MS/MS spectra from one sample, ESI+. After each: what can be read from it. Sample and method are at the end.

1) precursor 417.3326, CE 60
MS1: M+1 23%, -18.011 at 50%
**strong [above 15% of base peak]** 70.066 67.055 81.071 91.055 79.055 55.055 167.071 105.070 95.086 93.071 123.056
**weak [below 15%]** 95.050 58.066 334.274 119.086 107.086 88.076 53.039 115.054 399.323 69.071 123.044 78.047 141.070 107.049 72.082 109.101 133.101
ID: The ion is C22H45N2O5+. This ion alone may not settle the call. RT 222 s.
Peaks: 53.039 C4H5+; 55.055 C4H7+; 58.066 C3H8N+; 67.055 C5H7+; 69.071 C5H9+; 70.066 C4H8N+; 72.082 C4H10N+; 79.055 C6H7+; 81.071 C6H9+; 88.076 C4H10NO+; 91.055 C7H7+; 93.071 C7H9+; 95.050 C6H7O+; 95.086 C7H11+; 105.070 C8H9+; 107.049 C7H7O+; 107.086 C8H11+; 109.101 C8H13+; 115.054 C9H7+; 119.086 C9H11+; 123.044 C7H7O2+; 123.056 C6H7N2O+; 133.101 C10H13+; 141.070 C11H9+; 167.071 C9H11O3+; 399.323 C22H43N2O4+ (loss of H2O)

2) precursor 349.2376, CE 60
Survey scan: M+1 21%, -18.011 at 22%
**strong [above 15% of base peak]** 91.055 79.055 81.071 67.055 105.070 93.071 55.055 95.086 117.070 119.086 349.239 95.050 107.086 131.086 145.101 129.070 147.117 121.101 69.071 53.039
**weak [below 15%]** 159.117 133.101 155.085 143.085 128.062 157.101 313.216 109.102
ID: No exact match. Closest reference: Oxandrolone, CC12COC(=O)CC1CCC1C2CCC2(C)C1CCC2(C)O ([M+H]+ 307.2268), shifted by +42.0106 (+C2H2O). Ion C21H33O4+, neutral C21H32O4. The formula is firmer than the structure. RT 208 s.
Peaks: 53.039 C4H5+; 55.055 C4H7+; 67.055 C5H7+; 69.071 C5H9+; 79.055 C6H7+; 81.071 C6H9+; 91.055 C7H7+; 93.071 C7H9+; 95.050 C6H7O+; 95.086 C7H11+; 105.070 C8H9+; 107.086 C8H11+; 109.102 C8H13+; 117.070 C9H9+; 119.086 C9H11+; 121.101 C9H13+; 128.062 C10H8+•; 129.070 C10H9+; 131.086 C10H11+; 133.101 C10H13+; 143.085 C11H11+; 145.101 C11H13+; 147.117 C11H15+; 157.101 C12H13+; 159.117 C12H15+; 349.239 C21H33O4+ precursor

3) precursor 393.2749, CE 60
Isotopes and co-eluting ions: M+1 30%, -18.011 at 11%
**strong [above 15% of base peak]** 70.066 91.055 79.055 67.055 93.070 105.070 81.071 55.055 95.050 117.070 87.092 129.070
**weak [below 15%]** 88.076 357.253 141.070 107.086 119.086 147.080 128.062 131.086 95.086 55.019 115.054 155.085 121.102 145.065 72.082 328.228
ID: Tentative composition C22H37N2O4+. RT 218 s.
Peaks: 55.019 C3H3O+; 55.055 C4H7+; 67.055 C5H7+; 70.066 C4H8N+; 72.082 C4H10N+; 79.055 C6H7+; 81.071 C6H9+; 87.092 C4H11N2+; 88.076 C4H10NO+; 91.055 C7H7+; 93.070 C7H9+; 95.050 C6H7O+; 95.086 C7H11+; 105.070 C8H9+; 107.086 C8H11+; 115.054 C9H7+; 117.070 C9H9+; 119.086 C9H11+; 121.102 C9H13+; 128.062 C10H8+•; 129.070 C10H9+; 131.086 C10H11+; 141.070 C11H9+; 145.065 C10H9O+; 147.080 C10H11O+; 328.228 C21H30NO2+ (loss of CH7NO2)

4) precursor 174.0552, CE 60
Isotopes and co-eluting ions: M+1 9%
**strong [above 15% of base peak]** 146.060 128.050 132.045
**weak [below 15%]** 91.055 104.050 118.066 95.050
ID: The ion is C10H8NO2+. RT 202 s.
Structure candidates for C10H9NO3 [M+H-H2O]+, most likely first: (2-oxo-2,3-dihydro-1H-indol-3-yl)acetic acid, O=C(O)CC1C(O)=Nc2ccccc21 0.30; not listed 0.70
Peaks: 91.055 C7H7+ (loss of C3HNO2); 104.050 C7H6N+ (loss of C3H2O2); 118.066 C8H8N+ (loss of C2O2); 128.050 C9H6N+ (loss of CH2O2); 132.045 C8H6NO+ (loss of C2H2O); 146.060 C9H8NO+ (loss of CO)

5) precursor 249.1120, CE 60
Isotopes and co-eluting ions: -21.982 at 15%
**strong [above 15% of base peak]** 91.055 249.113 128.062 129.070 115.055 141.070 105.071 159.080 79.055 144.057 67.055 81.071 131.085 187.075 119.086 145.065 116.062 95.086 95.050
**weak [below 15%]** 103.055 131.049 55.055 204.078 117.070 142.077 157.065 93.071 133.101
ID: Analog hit: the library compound | C=C1C(=O)OC2C1CCC(C)C(CCC(=O)O)C2(C)O | [M+H-2H2O]+ | delta +1.9793 | +O -CH2. That gives C14H17O4+. The scaffold is a hypothesis. RT 240 s.
Peaks: 55.055 C4H7+; 67.055 C5H7+; 79.055 C6H7+; 81.071 C6H9+; 91.055 C7H7+; 93.071 C7H9+; 95.050 C6H7O+; 103.055 C8H7+; 105.071 C8H9+; 115.055 C9H7+; 116.062 C9H8+•; 117.070 C9H9+; 119.086 C9H11+; 128.062 C10H8+•; 129.070 C10H9+; 131.049 C9H7O+; 131.085 C10H11+; 133.101 C10H13+; 141.070 C11H9+; 144.057 C10H8O+•; 145.065 C10H9O+; 157.065 C11H9O+ (loss of C3H8O3); 249.113 C14H17O4+ precursor

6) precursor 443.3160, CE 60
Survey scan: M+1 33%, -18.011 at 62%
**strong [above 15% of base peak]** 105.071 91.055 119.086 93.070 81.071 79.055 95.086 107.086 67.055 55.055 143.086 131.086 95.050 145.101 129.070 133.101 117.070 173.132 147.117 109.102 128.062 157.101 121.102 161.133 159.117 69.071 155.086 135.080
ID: The ion is C28H43O4+. RT 259 s.
Peaks: 55.055 C4H7+; 67.055 C5H7+; 69.071 C5H9+; 79.055 C6H7+; 81.071 C6H9+; 91.055 C7H7+; 93.070 C7H9+; 95.050 C6H7O+; 95.086 C7H11+; 105.071 C8H9+; 107.086 C8H11+; 109.102 C8H13+; 117.070 C9H9+; 119.086 C9H11+; 121.102 C9H13+; 128.062 C10H8+•; 129.070 C10H9+; 131.086 C10H11+; 133.101 C10H13+; 135.080 C9H11O+; 143.086 C11H11+; 145.101 C11H13+; 147.117 C11H15+; 155.086 C12H11+; 157.101 C12H13+; 159.117 C12H15+; 161.133 C12H17+

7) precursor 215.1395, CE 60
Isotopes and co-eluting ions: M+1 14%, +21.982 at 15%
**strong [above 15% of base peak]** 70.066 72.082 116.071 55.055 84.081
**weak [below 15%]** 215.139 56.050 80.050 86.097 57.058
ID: C10H19N2O3+; most likely C10H18N2O3 as [M+H]+. No structure assigned. RT 155 s.
Structure candidates for C10H18N2O3 [M+H]+, most likely first: 1-[2-(propylamino)acetyl]pyrrolidine-2-carboxylic acid, CCCNCC(=O)N1CCCC1C(=O)O 0.07; Valylproline, CC(C)C(N)C(=O)N1CCCC1C(=O)O 0.05; 1-[2-(propan-2-ylamino)acetyl]pyrrolidine-2-carboxylic acid, CC(C)NCC(=O)N1CCCC1C(=O)O 0.04; not listed 0.84
Peaks: 55.055 C4H7+; 56.050 C3H6N+; 70.066 C4H8N+; 72.082 C4H10N+; 80.050 C5H6N+; 84.081 C5H10N+; 86.097 C5H12N+; 116.071 C5H10NO2+ (loss of C5H9NO); 215.139 C10H19N2O3+ precursor

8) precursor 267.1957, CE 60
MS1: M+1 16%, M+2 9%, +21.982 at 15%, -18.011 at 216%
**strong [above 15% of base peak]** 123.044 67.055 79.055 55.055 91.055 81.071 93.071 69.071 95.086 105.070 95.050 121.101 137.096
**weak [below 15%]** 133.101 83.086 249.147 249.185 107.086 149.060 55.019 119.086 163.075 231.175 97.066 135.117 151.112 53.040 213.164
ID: The ion is C16H27O3+. RT 255 s.
Peaks: 53.040 C4H5+; 55.019 C3H3O+; 55.055 C4H7+; 67.055 C5H7+; 69.071 C5H9+; 79.055 C6H7+; 81.071 C6H9+; 83.086 C6H11+; 91.055 C7H7+; 93.071 C7H9+; 95.050 C6H7O+; 95.086 C7H11+; 97.066 C6H9O+; 105.070 C8H9+; 107.086 C8H11+; 119.086 C9H11+; 121.101 C9H13+; 123.044 C7H7O2+; 133.101 C10H13+; 135.117 C10H15+; 137.096 C9H13O+; 151.112 C10H15O+; 213.164 C16H21+ (loss of 3 H2O); 231.175 C16H23O+ (loss of 2 H2O); 249.185 C16H25O2+ (loss of H2O)

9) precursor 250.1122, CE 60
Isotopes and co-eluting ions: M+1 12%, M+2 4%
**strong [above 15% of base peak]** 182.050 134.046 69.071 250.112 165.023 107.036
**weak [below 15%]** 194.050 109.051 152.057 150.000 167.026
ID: C11H16N5S+; most likely C11H15N5S as [M+H]+. No structure assigned. RT 261 s.
Structure candidates for C11H15N5S [M+H]+, most likely first: N-(3-methylbut-2-enyl)-2-methylsulfanyl-7H-purin-6-amine, CSc1nc(NCC=C(C)C)c2[nH]cnc2n1 0.34; not listed 0.66
Peaks: 69.071 C5H9+; 107.036 C4H3N4+; 109.051 C4H5N4+; 134.046 C5H4N5+; 165.023 C6H5N4S+ (loss of C5H11N); 182.050 C6H8N5S+ (loss of C5H8); 194.050 C7H8N5S+ (loss of C4H8); 250.112 C11H16N5S+ precursor

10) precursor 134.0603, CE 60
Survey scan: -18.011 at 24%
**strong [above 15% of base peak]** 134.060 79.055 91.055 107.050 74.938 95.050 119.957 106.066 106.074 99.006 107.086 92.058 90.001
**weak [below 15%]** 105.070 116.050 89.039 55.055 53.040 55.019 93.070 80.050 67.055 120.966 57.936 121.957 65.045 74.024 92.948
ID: The ion is C8H8NO+. RT 189 s.
Structure candidates, most likely first: 1,2,3,6-Tetrahydrophthalimide, O=C1NC(=O)C2CC=CCC12 as [M+H-H2O]+ 0.06; Mandelonitrile, N#CC(O)c1ccccc1 as [M+H]+ 0.06; not listed 0.88
Peaks: 53.040 C4H5+ (loss of C4H3NO); 55.019 C3H3O+ (loss of C5H5N); 67.055 C5H7+ (loss of C3HNO); 79.055 C6H7+ (loss of C2HNO); 80.050 C5H6N+ (loss of C3H2O); 89.039 C7H5+ (loss of CH3NO); 91.055 C7H7+ (loss of HNCO); 95.050 C6H7O+ (loss of C2HN); 106.066 C7H8N+ (loss of CO); 107.050 C7H7O+ (loss of HCN); 116.050 C8H6N+ (loss of H2O); 134.060 C8H8NO+ precursor

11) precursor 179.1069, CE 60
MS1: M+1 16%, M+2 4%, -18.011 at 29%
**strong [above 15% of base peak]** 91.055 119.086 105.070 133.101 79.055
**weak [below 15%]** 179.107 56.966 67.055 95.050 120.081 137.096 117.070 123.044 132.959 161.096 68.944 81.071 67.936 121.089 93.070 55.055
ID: The ion is C11H15O2+. RT 203 s.
Peaks: 55.055 C4H7+; 67.055 C5H7+; 79.055 C6H7+; 81.071 C6H9+ (loss of C5H6O2); 91.055 C7H7+ (loss of C4H8O2); 93.070 C7H9+ (loss of C4H6O2); 95.050 C6H7O+ (loss of C5H8O); 105.070 C8H9+ (loss of C3H6O2); 117.070 C9H9+ (loss of C2H6O2); 119.086 C9H11+ (loss of C2H4O2); 123.044 C7H7O2+ (loss of C4H8); 133.101 C10H13+ (loss of CH2O2); 137.096 C9H13O+ (loss of C2H2O); 161.096 C11H13O+ (loss of H2O); 179.107 C11H15O2+ precursor

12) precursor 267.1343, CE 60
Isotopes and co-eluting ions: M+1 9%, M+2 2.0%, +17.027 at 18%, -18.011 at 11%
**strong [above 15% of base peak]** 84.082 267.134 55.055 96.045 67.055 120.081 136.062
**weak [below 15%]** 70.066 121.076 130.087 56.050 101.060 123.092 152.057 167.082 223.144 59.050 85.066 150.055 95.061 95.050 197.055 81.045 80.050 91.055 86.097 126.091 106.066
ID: The ion is C13H19N2O4+. This ion alone may not settle the call. RT 155 s.
Peaks: 55.055 C4H7+; 56.050 C3H6N+; 59.050 C3H7O+; 67.055 C5H7+; 70.066 C4H8N+; 80.050 C5H6N+; 81.045 C4H5N2+; 84.082 C5H10N+; 85.066 C5H9O+; 86.097 C5H12N+; 91.055 C7H7+; 95.050 C6H7O+; 95.061 C5H7N2+; 96.045 C5H6NO+; 101.060 C5H9O2+; 106.066 C7H8N+; 120.081 C8H10N+; 121.076 C7H9N2+; 123.092 C7H11N2+; 126.091 C7H12NO+; 130.087 C6H12NO2+; 136.062 C4H10NO4+; 150.055 C8H8NO2+; 167.082 C8H11N2O2+; 267.134 C13H19N2O4+ precursor

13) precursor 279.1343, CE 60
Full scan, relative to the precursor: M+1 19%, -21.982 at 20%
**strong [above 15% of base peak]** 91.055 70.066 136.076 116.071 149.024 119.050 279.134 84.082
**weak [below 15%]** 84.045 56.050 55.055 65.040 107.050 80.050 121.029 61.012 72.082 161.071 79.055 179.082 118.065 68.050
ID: Formula C14H18N2O4, ion [M+H]+. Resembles tyrosyl-proline (NC(Cc1ccc(O)cc1)C(=O)N1CCCC1C(=O)O) but not peak for peak; possibly an isomer. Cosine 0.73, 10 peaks. RT 162 s.
Peaks: 70.066 C4H8N+; 84.082 C5H10N+; 91.055 C7H7+; 107.050 C7H7O+; 116.071 C5H10NO2+; 119.050 C8H7O+; 136.076 C8H10NO+; 279.134 C14H19N2O4+ precursor

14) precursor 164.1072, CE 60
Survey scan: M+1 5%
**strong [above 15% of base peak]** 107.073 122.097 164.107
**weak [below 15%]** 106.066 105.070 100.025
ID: C10H14NO+; most likely C10H13NO as [M+H]+. No structure assigned. RT 240 s.
Structure candidates for C10H13NO [M+H]+, most likely first: N-(2,4-Dimethylphenyl)acetamide, CC(=O)Nc1ccc(C)cc1C 0.05; N-(5-methyl-3-methylidenecyclohexa-1,5-dien-1-yl)acetamide, C=C1C=C(NC(C)=O)C=C(C)C1 0.05; N-(3,4-dimethylphenyl)acetamide, CC(=O)Nc1ccc(C)c(C)c1 0.03; not listed 0.87
Peaks: 105.070 C8H9+ (loss of C2H5NO); 106.066 C7H8N+ (loss of C3H6O); 107.073 C7H9N+•; 122.097 C8H12N+ (loss of C2H2O); 164.107 C10H14NO+ precursor

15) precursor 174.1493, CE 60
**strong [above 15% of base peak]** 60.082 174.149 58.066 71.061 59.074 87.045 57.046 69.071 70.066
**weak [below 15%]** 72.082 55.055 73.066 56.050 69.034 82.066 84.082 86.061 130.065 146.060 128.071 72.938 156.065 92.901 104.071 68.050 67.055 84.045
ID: The ion is C9H20NO2+. RT 157 s.
Structure candidates for C9H19NO2 [M+H]+, most likely first: 3-methyl-2-(trimethylammonio)pentanoate, CCC(C)C(C(=O)[O-])[N+](C)(C)C 0.16; [(1S)-1-carboxy-3-methylbutyl]-trimethylazanium, CC(C)CC(C(=O)[O-])[N+](C)(C)C 0.11; not listed 0.73
Peaks: 55.055 C4H7+; 56.050 C3H6N+; 58.066 C3H8N+; 60.082 C3H10N+; 67.055 C5H7+; 68.050 C4H6N+; 69.034 C4H5O+; 69.071 C5H9+; 70.066 C4H8N+; 72.082 C4H10N+; 82.066 C5H8N+ (loss of C4H12O2); 84.045 C4H6NO+ (loss of C5H14O); 84.082 C5H10N+ (loss of C4H10O2); 86.061 C4H8NO+ (loss of C5H12O); 87.045 C4H7O2+ (loss of C5H13N); 104.071 C4H10NO2+ (loss of C5H10); 174.149 C9H20NO2+ precursor

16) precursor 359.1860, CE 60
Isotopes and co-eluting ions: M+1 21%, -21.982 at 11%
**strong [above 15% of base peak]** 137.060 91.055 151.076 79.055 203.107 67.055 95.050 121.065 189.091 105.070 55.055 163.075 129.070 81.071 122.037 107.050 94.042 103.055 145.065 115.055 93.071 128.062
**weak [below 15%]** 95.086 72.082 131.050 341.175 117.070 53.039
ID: The ion is C21H27O5+. RT 255 s.
Peaks: 53.039 C4H5+; 55.055 C4H7+; 67.055 C5H7+; 79.055 C6H7+; 81.071 C6H9+; 91.055 C7H7+; 93.071 C7H9+; 94.042 C6H6O+•; 95.050 C6H7O+; 95.086 C7H11+; 103.055 C8H7+; 105.070 C8H9+; 107.050 C7H7O+; 115.055 C9H7+; 117.070 C9H9+; 121.065 C8H9O+; 122.037 C7H6O2+•; 128.062 C10H8+•; 129.070 C10H9+; 131.050 C9H7O+; 137.060 C8H9O2+; 145.065 C10H9O+; 151.076 C9H11O2+; 163.075 C10H11O2+

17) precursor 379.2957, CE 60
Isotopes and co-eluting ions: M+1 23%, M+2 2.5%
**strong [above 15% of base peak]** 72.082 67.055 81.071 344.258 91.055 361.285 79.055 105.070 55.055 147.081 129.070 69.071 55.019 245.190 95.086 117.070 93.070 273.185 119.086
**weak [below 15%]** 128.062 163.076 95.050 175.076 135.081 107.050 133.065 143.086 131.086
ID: C22H39N2O3+; most likely C22H38N2O3 as [M+H]+. No structure assigned. RT 231 s.
Peaks: 55.019 C3H3O+; 55.055 C4H7+; 67.055 C5H7+; 69.071 C5H9+; 72.082 C4H10N+; 79.055 C6H7+; 81.071 C6H9+; 91.055 C7H7+; 93.070 C7H9+; 95.050 C6H7O+; 95.086 C7H11+; 105.070 C8H9+; 107.050 C7H7O+; 117.070 C9H9+; 119.086 C9H11+; 128.062 C10H8+•; 129.070 C10H9+; 131.086 C10H11+; 133.065 C9H9O+; 135.081 C9H11O+; 143.086 C11H11+; 147.081 C10H11O+; 163.076 C10H11O2+; 175.076 C11H11O2+

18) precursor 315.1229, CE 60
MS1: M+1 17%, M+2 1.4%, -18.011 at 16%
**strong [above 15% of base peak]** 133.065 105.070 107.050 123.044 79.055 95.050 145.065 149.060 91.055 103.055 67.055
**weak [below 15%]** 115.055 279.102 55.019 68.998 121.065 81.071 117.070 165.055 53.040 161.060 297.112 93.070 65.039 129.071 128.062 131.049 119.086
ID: C18H19O5+; most likely C18H18O5 as [M+H]+. No structure assigned. RT 225 s.
Structure candidates for C18H18O5 [M+H]+, most likely first: 5-Hydroxyenterolactone, O=C1OCC(Cc2cccc(O)c2)C1Cc1cc(O)cc(O)c1 0.15; O=C1OCC(C(O)c2cccc(O)c2)C1Cc1cccc(O)c1 0.05; 6-Hydroxyenterolactone, O=C1OCC(Cc2cccc(O)c2)C1Cc1cc(O)ccc1O 0.04; 2-Hydroxyenterolactone, O=C1OCC(Cc2cccc(O)c2)C1Cc1cccc(O)c1O 0.03; not listed 0.73
Peaks: 53.040 C4H5+; 55.019 C3H3O+; 65.039 C5H5+; 67.055 C5H7+; 68.998 C3HO2+; 79.055 C6H7+; 81.071 C6H9+; 91.055 C7H7+; 93.070 C7H9+; 95.050 C6H7O+; 103.055 C8H7+; 105.070 C8H9+; 107.050 C7H7O+; 115.055 C9H7+; 117.070 C9H9+; 119.086 C9H11+; 121.065 C8H9O+; 123.044 C7H7O2+; 129.071 C10H9+; 131.049 C9H7O+; 133.065 C9H9O+; 145.065 C10H9O+; 149.060 C9H9O2+; 161.060 C10H9O2+; 165.055 C9H9O3+

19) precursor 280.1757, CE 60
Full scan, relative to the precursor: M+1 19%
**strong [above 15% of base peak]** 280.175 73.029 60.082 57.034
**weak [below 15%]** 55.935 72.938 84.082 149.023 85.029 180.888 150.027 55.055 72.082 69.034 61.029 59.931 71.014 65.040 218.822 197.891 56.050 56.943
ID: The ion is C12H26NO6+. RT 139 s.
Peaks: 55.055 C4H7+; 56.050 C3H6N+; 57.034 C3H5O+; 60.082 C3H10N+; 61.029 C2H5O2+; 65.040 C5H5+; 69.034 C4H5O+; 71.014 C3H3O2+; 72.082 C4H10N+; 73.029 C3H5O2+; 84.082 C5H10N+; 85.029 C4H5O2+; 280.175 C12H26NO6+ precursor

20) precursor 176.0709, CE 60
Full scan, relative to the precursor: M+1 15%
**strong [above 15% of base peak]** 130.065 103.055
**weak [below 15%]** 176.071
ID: The ion is C10H10NO2+. May be an in-source fragment. RT 227 s.
Peaks: 103.055 C8H7+ (loss of C2H3NO2); 130.065 C9H8N+ (loss of CH2O2); 176.071 C10H10NO2+ precursor

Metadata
MS platform: Thermo Q Exactive Orbitrap
Run details: run type: pooled QC; duration: 2 weeks; material: Feces; chromatography: Reversed phase; ACQUITY UPLC HSS T3 (100 x 2.1mm, 1.8um)
Dataset: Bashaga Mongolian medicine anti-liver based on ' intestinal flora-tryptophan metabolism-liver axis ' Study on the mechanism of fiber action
